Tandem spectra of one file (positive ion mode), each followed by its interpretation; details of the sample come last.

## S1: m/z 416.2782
{"mz_values": [398.267, 200.091, 156.102, 161.132, 380.257, 168.101, 217.194, 416.278, 245.189, 399.271, 326.210, 344.221, 105.070, 172.096, 214.107, 119.085, 95.085, 109.101, 147.116, 121.101, 182.117, 163.148, 213.163, 107.085, 145.101, 261.184, 225.163, 243.173, 58.065, 302.210, 201.163, 374.268, 170.117, 133.101, 370.273, 198.112], "intensity_values": [1000, 786, 402, 332, 280, 234, 231, 221, 186, 165, 164, 164, 154, 151, 148, 145, 137, 121, 110, 106, 104, 103, 101, 87, 86, 78, 75, 73, 71, 66, 65, 65, 64, 64, 59, 56], "ann": ["C25H36NO3+ (H2O lost)", "C9H14NO4+", "C8H14NO2+", "C12H17+", "C25H34NO2+ (2 H2O lost)", "C9H14NO2+", "C16H25+ (C9H13NO4 lost)", "C25H38NO4+ precursor", "", "", "C21H28NO2+ (C4H10O2 lost)", "C21H30NO3+ (C4H8O lost)", "C8H9+", "", "C10H16NO4+", "C9H11+", "C7H11+", "C8H13+", "C11H15+", "C9H13+", "C10H16NO2+", "C12H19+", "C16H21+", "C8H11+", "C11H13+", "C17H25O2+ (C8H13NO2 lost)", "C17H21+ (C8H17NO4 lost)", "C17H23O+ (C8H15NO3 lost)", "", "", "C15H21+", "C23H36NO3+ (C2H2O lost)", "C9H16NO2+", "C10H13+", "C24H36NO2+ (CH2O2 lost)", ""]}
Call: Level 3: related to the [M+H]+ ion of a known compound, CCC(C)c1c(O)c(C(=O)C2C3C(C)CC(C)CC3C=CC2C2(C)OC2C)c(O)n1C, with -CH2 (-14.0157 Da). (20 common, 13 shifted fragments) So [M+H]+ of C25H37NO4. Most simply one CH2 fewer (demethylated form or lower homolog), position undetermined. The scaffold is a hypothesis. It comes off at 7.6 min.

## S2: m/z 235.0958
{"mz_values": [235.096, 217.085, 191.070, 95.085, 109.101, 121.101, 179.106, 189.091, 175.075, 57.070, 163.148, 161.096, 217.194, 107.085, 185.059, 147.116, 175.111, 119.085, 123.116, 174.067, 157.101, 195.065, 159.116, 133.101, 161.132, 189.127, 105.070, 81.070, 218.089, 67.054, 135.117, 185.096, 139.038, 131.086, 93.070, 123.080], "intensity_values": [1000, 891, 452, 402, 365, 336, 323, 313, 302, 202, 197, 158, 157, 147, 135, 124, 104, 101, 87, 81, 79, 79, 78, 76, 72, 71, 69, 63, 60, 58, 53, 50, 48, 48, 47, 46], "ann": ["C13H15O4+ precursor", "C13H13O3+ (H2O lost)", "C11H11O3+ (C2H4O lost)", "C7H11+ (C6H4O4 lost)", "", "C9H13+ (C4H2O4 lost)", "C11H15O2+ (C2O2 lost)", "C12H13O2+ (CH2O2 lost)", "C11H11O2+ (C2H4O2 lost)", "C4H9+ (C9H6O4 lost)", "", "C11H13O+ (C2H2O3 lost)", "", "C8H11+ (C5H4O4 lost)", "C12H9O2+ (CH6O2 lost)", "C11H15+ (C2O4 lost)", "", "C9H11+ (C4H4O4 lost)", "", "", "C12H13+ (CH2O4 lost)", "C10H11O4+ (C3H4 lost)", "", "C10H13+ (C3H2O4 lost)", "", "", "C8H9+ (C5H6O4 lost)", "C6H9+ (C7H6O4 lost)", "", "C5H7+ (C8H8O4 lost)", "C10H15+ (C3O4 lost)", "", "C7H7O3+ (C6H8O lost)", "C10H11+ (C3H4O4 lost)", "C7H9+ (C6H6O4 lost)", "C8H11O+ (C5H4O3 lost)"]}
Call: The ion is C13H15O4+. Estimated probability 1.00. It comes off at 7.6 min.

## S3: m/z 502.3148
{"mz_values": [133.101, 149.096, 171.101, 189.112, 85.065, 111.080, 153.091, 91.054, 127.075, 134.104, 57.070, 109.065, 81.070, 147.080, 69.033, 69.070, 85.028], "intensity_values": [1000, 303, 193, 166, 107, 104, 93, 65, 62, 54, 47, 39, 38, 34, 33, 32, 32], "ann": ["C10H13+", "C10H13O+", "C9H15O3+", "C9H17O4+", "C5H9O+", "", "C9H13O2+", "C7H7+", "", "", "", "C7H9O+", "", "C10H11O+", "", "", ""]}
Call: [M+NH4]+ of C29H40O6; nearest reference O1C(c2ccc(CCC)cc2)OC2C(C(O)CO)OC(c3ccc(CCC)cc3)OC2C1CCC, or a close isomer. It comes off at 7.6 min.

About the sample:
Organism or sample type: Alternaria
Acquired on: Q Exactive
Study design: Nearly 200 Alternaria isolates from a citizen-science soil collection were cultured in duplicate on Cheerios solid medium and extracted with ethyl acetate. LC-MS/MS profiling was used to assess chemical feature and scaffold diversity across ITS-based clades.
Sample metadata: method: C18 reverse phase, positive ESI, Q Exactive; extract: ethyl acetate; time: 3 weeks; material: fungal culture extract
Data set: Chemical and Genetic Fungal Diversity
Keywords: LCMS, ALTERNARIA
MassIVE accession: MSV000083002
